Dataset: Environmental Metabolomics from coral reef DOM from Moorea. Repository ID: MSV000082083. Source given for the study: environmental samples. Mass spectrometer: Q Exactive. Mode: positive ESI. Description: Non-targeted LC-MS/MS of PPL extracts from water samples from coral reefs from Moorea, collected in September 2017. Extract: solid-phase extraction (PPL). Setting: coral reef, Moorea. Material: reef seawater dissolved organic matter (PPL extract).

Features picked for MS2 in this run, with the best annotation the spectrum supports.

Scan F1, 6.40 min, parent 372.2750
81.070 30 C6H9+
85.029 84 C4H5O2+
95.086 37 C7H11+
109.101 12 C8H13+
144.102 6 C7H14NO2+
151.148 24 C11H19+
175.148 13 C13H19+ (loss of C7H19NO5)
193.159 10 C13H21O+ (loss of C7H17NO4)
295.190 9 C17H27O4+ (loss of C3H11NO)
372.275 100 C20H38NO5+ (precursor)
Result: CAR 13:1;O, C20H37NO5, [M+H]+; acylcarnitine by its class-specific fragments. The places of the oxygens and of any double bond are not determined.

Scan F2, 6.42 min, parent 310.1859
115.075 77 C6H11O2+ (loss of C7H17NO5)
117.055 100 C5H9O3+ (loss of C8H19NO4)
127.075 2
161.081 27 C7H13O4+ (loss of C6H15NO3)
261.133 3
Result: Ion C13H28NO7+, likely [M+NH4]+ of C13H24O7; structure open.

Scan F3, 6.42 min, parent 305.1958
81.034 19 C5H5O+
127.039 14 C6H7O3+ (loss of C9H22O3)
141.055 21 C7H9O3+ (loss of C8H20O3)
159.065 19 C7H11O4+ (loss of C8H18O2)
167.070 17 C9H11O3+ (loss of C6H18O3)
177.127 23 C12H17O+ (loss of C3H12O5)
191.143 82 C13H19O+ (loss of C2H10O5)
219.138 35 C14H19O2+ (loss of CH10O4)
237.149 16 C14H21O3+ (loss of CH8O3)
251.164 100 C15H23O3+ (loss of 3 H2O)
Result: Ion C15H29O6+, likely [M+H]+ of C15H28O6; structure open.

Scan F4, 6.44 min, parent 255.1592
81.034 99 C5H5O+ (loss of C9H18O3)
95.086 53 C7H11+ (loss of C7H12O4)
107.086 55 C8H11+ (loss of C6H12O4)
127.039 100 C6H7O3+ (loss of C8H16O)
135.080 86 C9H11O+ (loss of C5H12O3)
163.075 64
177.091 74 C11H13O2+ (loss of C3H10O2)
195.102 82 C11H15O3+ (loss of C3H8O)
223.096 57
237.148 69 C14H21O3+ (loss of H2O)
Result: Ion formula C14H23O4+; adduct and structure open.

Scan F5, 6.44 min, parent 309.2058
119.086 4 C9H11+ (loss of C9H18O4)
145.101 4 C11H13+ (loss of C7H16O4)
151.075 7 C9H11O2+ (loss of C9H18O2)
175.112 13 C12H15O+ (loss of C6H14O3)
193.122 18 C12H17O2+ (loss of C6H12O2)
231.102 5
245.154 4 C16H21O2+ (loss of C2H8O2)
273.148 5
291.159 4
309.206 100 C18H29O4+ (precursor)
Result: Ion formula C18H29O4+; adduct and structure open.

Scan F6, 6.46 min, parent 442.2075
117.055 100 C5H9O3+
141.091 80 C8H13O2+
329.138 33 C19H21O5+ (loss of C2H11NO4)
347.149 33 C19H23O6+ (loss of C2H9NO3)
361.165 29 C20H25O6+ (loss of CH7NO3)
375.144 40 C20H23O7+ (loss of CH9NO2)
389.156 31
393.155 37 C20H25O8+ (loss of CH7NO)
407.169 57 C21H27O8+ (loss of H2O + NH3)
425.183 26
Result: Ion C21H32NO9+, likely [M+NH4]+ of C21H28O9; structure open.

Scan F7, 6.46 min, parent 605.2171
101.060 58 C5H9O2+
117.055 100 C5H9O3+
118.058 23
493.180 15 C35H25O3+ (loss of C2H8O5)
527.185 20 C35H27O5+ (loss of C2H6O3)
541.201 19 C36H29O5+ (loss of CH2O2 + H2O)
543.216 15 C36H31O5+ (loss of CH2O3)
555.180 15 C36H27O6+ (loss of CH6O2)
569.196 34 C37H29O6+ (loss of 2 H2O)
587.206 22 C37H31O7+ (loss of H2O)
Result: C37H33O8+ fits the precursor and fragments; [M+H]+ of C37H32O8. Structure not assigned.

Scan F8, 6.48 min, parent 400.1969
259.133 36 C16H19O3+ (loss of C3H11NO5)
287.127 51 C17H19O4+ (loss of C2H11NO4)
305.138 62 C17H21O5+ (loss of C2H9NO3)
319.154 62 C18H23O5+ (loss of CH7NO3)
333.133 56 C18H21O6+ (loss of CH9NO2)
337.164 52 C18H25O6+ (loss of CH5NO2)
347.149 50 C19H23O6+ (loss of 2 H2O + NH3)
351.144 61 C18H23O7+ (loss of CH7NO)
365.159 100 C19H25O7+ (loss of H2O + NH3)
383.171 61 C19H27O8+ (loss of NH3)
Result: Ion C19H30NO8+, likely [M+NH4]+ of C19H26O8; structure open.

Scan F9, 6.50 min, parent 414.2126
301.143 66 C18H21O4+ (loss of C2H11NO4)
315.159 41 C19H23O4+ (loss of CH9NO4)
319.154 55 C18H23O5+ (loss of C2H9NO3)
333.170 58 C19H25O5+ (loss of CH7NO3)
347.149 56 C19H23O6+ (loss of CH9NO2)
361.165 76 C20H25O6+ (loss of 2 H2O + NH3)
365.161 56 C19H25O7+ (loss of CH7NO)
379.137 46
379.176 100 C20H27O7+ (loss of H2O + NH3)
397.193 44
Result: Ion C20H32NO8+, likely [M+NH4]+ of C20H28O8; structure open.

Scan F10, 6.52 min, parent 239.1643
97.065 23 C6H9O+ (loss of C8H14O2)
109.101 20 C8H13+ (loss of C6H10O3)
113.060 19 C6H9O2+ (loss of C8H14O)
119.086 23 C9H11+ (loss of C5H12O3)
125.060 17 C7H9O2+ (loss of C7H14O)
179.107 24 C11H15O2+ (loss of C3H8O)
193.159 83 C13H21O+ (loss of CH2O2)
207.102 25
221.154 100 C14H21O2+ (loss of H2O)
239.164 66 C14H23O3+ (precursor)
Result: Ion formula C14H23O3+; adduct and structure open.

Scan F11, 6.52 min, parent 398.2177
101.060 23 C5H9O2+
117.055 22 C5H9O3+
261.113 23
299.164 22 C19H23O3+ (loss of CH9NO4)
317.175 73 C19H25O4+ (loss of CH7NO3)
345.170 74 C20H25O5+ (loss of 2 H2O + NH3)
363.142 28
363.181 100 C20H27O6+ (loss of H2O + NH3)
381.153 23
381.192 31 C20H29O7+ (loss of NH3)
Result: Ion C20H32NO7+, likely [M+NH4]+ of C20H28O7; structure open.

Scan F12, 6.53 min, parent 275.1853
81.070 15 C6H9+ (loss of C8H18O5)
85.101 21 C6H13+ (loss of C8H14O5)
95.086 16 C7H11+ (loss of C7H16O5)
109.065 13 C7H9O+ (loss of C7H18O4)
113.096 31 C7H13O+ (loss of C7H14O4)
129.055 16 C6H9O3+ (loss of C8H18O2)
161.133 13 C12H17+ (loss of C2H10O5)
193.159 80 C13H21O+ (loss of CH6O4)
221.154 100 C14H21O2+ (loss of 3 H2O)
239.164 51 C14H23O3+ (loss of 2 H2O)
Result: Ion C14H27O5+, likely [M+H]+ of C14H26O5; structure open.

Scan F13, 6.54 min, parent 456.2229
99.044 20 C5H7O2+
117.055 100 C5H9O3+
155.107 65 C9H15O2+
343.154 14 C20H23O5+ (loss of C2H11NO4)
361.166 12
375.183 14
389.161 15 C21H25O7+ (loss of CH9NO2)
403.175 16 C22H27O7+ (loss of 2 H2O + NH3)
407.176 14
421.191 23
Result: Ion C22H34NO9+, likely [M+NH4]+ of C22H30O9; structure open.

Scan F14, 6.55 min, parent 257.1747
85.101 26 C6H13+ (loss of C8H12O4)
97.065 28 C6H9O+ (loss of C8H16O3)
101.060 32 C5H9O2+ (loss of C9H16O2)
109.101 27 C8H13+ (loss of C6H12O4)
111.044 30 C6H7O2+ (loss of C8H18O2)
113.096 31 C7H13O+ (loss of C7H12O3)
129.055 21 C6H9O3+ (loss of C8H16O)
193.159 100 C13H21O+ (loss of CH2O2 + H2O)
221.154 95 C14H21O2+ (loss of 2 H2O)
239.164 54 C14H23O3+ (loss of H2O)
Result: Ion formula C14H25O4+; adduct and structure open.

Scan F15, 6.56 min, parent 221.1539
105.070 45 C8H9+ (loss of C6H12O2)
119.086 63 C9H11+ (loss of C5H10O2)
133.101 56 C10H13+ (loss of C4H8O2)
161.060 50
161.096 100 C11H13O+ (loss of C3H8O)
175.112 44 C12H15O+ (loss of C2H6O)
189.055 42
193.159 69 C13H21O+ (loss of CO)
203.106 60
221.152 70 C14H21O2+ (precursor)
Result: Ion formula C14H21O2+; adduct and structure open.

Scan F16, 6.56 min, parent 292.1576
93.070 13 C7H9+ (loss of C6H17NO4S)
95.086 13 C7H11+ (loss of C6H15NO4S)
97.065 17 C6H9O+ (loss of C7H17NO3S)
107.086 17 C8H11+ (loss of C5H15NO4S)
135.117 63 C10H15+ (loss of C3H11NO4S)
143.089 20 C8H15S+ (loss of C5H11NO4)
153.128 100 C10H17O+ (loss of C3H9NO3S)
171.138 22 C10H19O2+ (loss of C3H7NO2S)
275.131 48 C13H23O4S+ (loss of NH3)
292.158 13 C13H26NO4S+ (precursor)
Result: Ion formula C13H26NO4S+; adduct and structure open. Class: Carboxylic acids and derivatives.

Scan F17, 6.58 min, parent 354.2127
83.086 6 C6H11+
89.060 8 C4H9O2+
111.081 8 C7H11O+
115.076 37 C6H11O2+
117.055 100 C5H9O3+
143.107 8 C8H15O2+
150.091 5 C9H12NO+
155.107 12 C9H15O2+ (loss of C6H17NO6)
161.081 9 C7H13O4+ (loss of C8H19NO4)
305.196 8
Result: Ion C15H32NO8+, likely [M+NH4]+ of C15H28O8; structure open.

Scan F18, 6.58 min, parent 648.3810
87.044 2
89.060 8 C4H9O2+
101.060 61 C5H9O2+
117.055 100 C5H9O3+
117.091 3
133.086 5 C6H13O3+
161.081 10 C7H13O4+
648.385 5 C28H58NO15+ (precursor)
Result: Ion C28H58NO15+, likely [M+NH4]+ of C28H54O15; structure open. Class: Carboxylic acids and derivatives.
Possible structures for C28H54O15 [M+NH4]+ (probability): 0.11 CCOC(=O)CCOCCOCCOCCOCCOCCOCCOCCOCCOCCOCCOCC(=O)OC | 0.07 COC(=O)CCOCCOCCOCCOCCOCCOCCOCCOCCOCCOCCOCCC(=O)OC | 0.06 COC(=O)COCCOCCOCCOCCOCCOCCOCCOCCOCCOCCOCCOCC1CO1 (in silico) | 0.04 CCOC(=O)CCOCCOCCOCCOCCOCCOCCOCCOCCOCCOCCOCCC(=O)O | 0.72 not listed

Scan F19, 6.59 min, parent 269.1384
127.075 11 C7H11O2+ (loss of C7H10O3)
149.060 9 C9H9O2+ (loss of C5H12O3)
167.071 31 C9H11O3+ (loss of C5H10O2)
197.081 10 C10H13O4+ (loss of C4H8O)
205.123 15 C13H17O2+ (loss of CH2O2 + H2O)
207.138 8 C13H19O2+ (loss of CH2O3)
223.133 25 C13H19O3+ (loss of CH2O2)
233.118 10 C14H17O3+ (loss of 2 H2O)
251.128 61 C14H19O4+ (loss of H2O)
269.138 100 C14H21O5+ (precursor)
Result: Ion formula C14H21O5+; adduct and structure open.

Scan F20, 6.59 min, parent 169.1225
81.070 13 C6H9+ (loss of C4H8O2)
85.065 2 C5H9O+ (loss of C5H8O)
95.049 3
95.086 6 C7H11+ (loss of C3H6O2)
99.081 25 C6H11O+ (loss of C4H6O)
109.065 4 C7H9O+ (loss of C3H8O)
109.101 10 C8H13+ (loss of C2H4O2)
123.117 7 C9H15+ (loss of CH2O2)
141.128 100 C9H17O+ (loss of CO)
169.123 20 C10H17O2+ (precursor)
Result: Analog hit: Safranal | CC1=C(C=O)C(C)(C)CC=C1 | [M+H]+ | delta +18.0106 | +H2O. Ion formula C10H17O2+. Suggests water added: a hydrated form, or a less dehydrated ion of the same compound. The link is tentative.

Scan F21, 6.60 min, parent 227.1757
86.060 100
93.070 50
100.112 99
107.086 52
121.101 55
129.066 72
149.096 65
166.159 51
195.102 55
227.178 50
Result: No annotation.

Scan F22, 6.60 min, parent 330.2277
83.086 3 C6H11+
102.091 5 C5H12NO+
111.117 4 C8H15+
132.102 25 C6H14NO2+ (loss of C11H18O3)
135.117 3 C10H15+ (loss of C7H17NO5)
153.128 7 C10H17O+ (loss of C7H15NO4)
175.112 3 C12H15O+ (loss of C5H17NO4)
178.108 10 C7H16NO4+ (loss of C10H16O)
271.154 9 C14H23O5+ (loss of C3H9N)
330.227 100 C17H32NO5+ (precursor)
Result: Ion formula C17H32NO5+; adduct and structure open.

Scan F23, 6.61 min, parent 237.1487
121.065 6 C8H9O+ (loss of C6H12O2)
133.101 6 C10H13+ (loss of C4H8O3)
135.081 5 C9H11O+ (loss of C5H10O2)
137.060 5 C8H9O2+ (loss of C6H12O)
159.117 23 C12H15+ (loss of C2H6O3)
163.076 9 C10H11O2+ (loss of C4H10O)
177.127 8 C12H17O+ (loss of C2H4O2)
181.086 13 C10H13O3+ (loss of C4H8)
219.138 10 C14H19O2+ (loss of H2O)
237.149 100 C14H21O3+ (precursor)
Result: Ion formula C14H21O3+; adduct and structure open.

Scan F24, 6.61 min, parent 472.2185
89.060 35 C4H9O2+
117.055 100 C5H9O3+
171.102 40 C9H15O3+
345.134 35 C19H21O6+ (loss of C3H13NO4)
359.149 48 C20H23O6+ (loss of C2H11NO4)
377.161 43 C20H25O7+ (loss of C2H9NO3)
405.153 41
423.165 43 C21H27O9+ (loss of CH7NO)
437.179 50
447.348 35
Result: Ion formula C22H34NO10+; adduct and structure open.

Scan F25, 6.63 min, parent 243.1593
81.034 22 C5H5O+ (loss of C8H18O3)
95.049 5 C6H7O+ (loss of C7H16O3)
133.101 10 C10H13+ (loss of C3H10O4)
141.055 10 C7H9O3+ (loss of C6H14O)
141.127 9 C9H17O+ (loss of C4H6O3)
147.117 7 C11H15+ (loss of C2H8O4)
151.112 12 C10H15O+ (loss of C3H8O3)
165.128 100 C11H17O+ (loss of C2H6O3)
169.122 5 C10H17O2+ (loss of C3H6O2)
225.149 14 C13H21O3+ (loss of H2O)
Result: Ion formula C13H23O4+; adduct and structure open.

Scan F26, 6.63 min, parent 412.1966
117.055 100 C5H9O3+
155.107 14 C9H15O2+
161.081 12 C7H13O4+
183.138 15 C11H19O2+
317.139 11 C18H21O5+ (loss of C2H9NO3)
331.154 10 C19H23O5+ (loss of CH7NO3)
349.165 10 C19H25O6+ (loss of CH5NO2)
363.145 10 C19H23O7+ (loss of CH7NO)
377.160 21 C20H25O7+ (loss of H2O + NH3)
395.169 14
Result: Ion C20H30NO8+, likely [M+NH4]+ of C20H26O8; structure open.

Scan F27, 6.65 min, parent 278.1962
81.034 26 C5H5O+ (loss of C8H23NO4)
133.101 22 C10H13+ (loss of C3H15NO5)
141.055 39 C7H9O3+ (loss of C6H19NO2)
147.117 16 C11H15+ (loss of C2H13NO5)
151.112 25 C10H15O+ (loss of C3H13NO4)
165.128 100 C11H17O+ (loss of C2H11NO4)
169.123 11 C10H17O2+ (loss of C3H11NO3)
175.112 10 C12H15O+ (loss of CH13NO4)
225.149 51 C13H21O3+ (loss of 2 H2O + NH3)
243.159 40 C13H23O4+ (loss of H2O + NH3)
Result: Ion C13H28NO5+, likely [M+NH4]+ of C13H24O5; structure open.

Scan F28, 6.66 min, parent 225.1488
105.070 48 C8H9+ (loss of C5H12O3)
119.086 65 C9H11+ (loss of C4H10O3)
121.101 60 C9H13+ (loss of C4H8O3)
147.081 63 C10H11O+ (loss of C3H10O2)
151.112 78 C10H15O+ (loss of C3H6O2)
161.096 47 C11H13O+ (loss of C2H8O2)
165.091 100 C10H13O2+ (loss of C3H8O)
165.128 88 C11H17O+ (loss of C2H4O2)
207.139 74 C13H19O2+ (loss of H2O)
225.148 76 C13H21O3+ (precursor)
Result: Ion formula C13H21O3+; adduct and structure open.

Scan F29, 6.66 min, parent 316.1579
81.070 47 C6H9+
85.011 44 C4H5S+
88.039 92 C3H6NO2+
93.070 72 C7H9+
95.086 44 C7H11+
107.086 35 C8H11+
127.021 93 C6H7OS+ (loss of C9H19NO3)
135.117 95 C10H15+ (loss of C5H11NO4S)
145.032 100 C6H9O2S+ (loss of C9H17NO2)
177.128 37 C12H17O+ (loss of C3H9NO3S)
Result: Best ion formula, uncertain: C15H26NO4S+.

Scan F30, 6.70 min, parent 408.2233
83.049 3
101.060 11 C5H9O2+
111.044 25 C6H7O2+
129.055 13 C6H9O3+
147.065 4 C6H11O4+
169.086 6 C9H13O3+
187.097 100 C9H15O4+
227.128 2
245.138 26 C12H21O5+ (loss of C6H13NO4)
373.186 23 C18H29O8+ (loss of H2O + NH3)
Result: Ion C18H34NO9+, likely [M+NH4]+ of C18H30O9; structure open. Class: Carboxylic acids and derivatives.
Possible structures for C18H30O9 [M+NH4]+ (probability): 0.19 CC(COC(=O)CCCCC(=O)O)OCC(C)OC(=O)CCCCC(=O)O | 0.08 CC(COCC(C)OC(=O)CCCCC(=O)O)OC(=O)CCCCC(=O)O (in silico) | 0.73 not listed
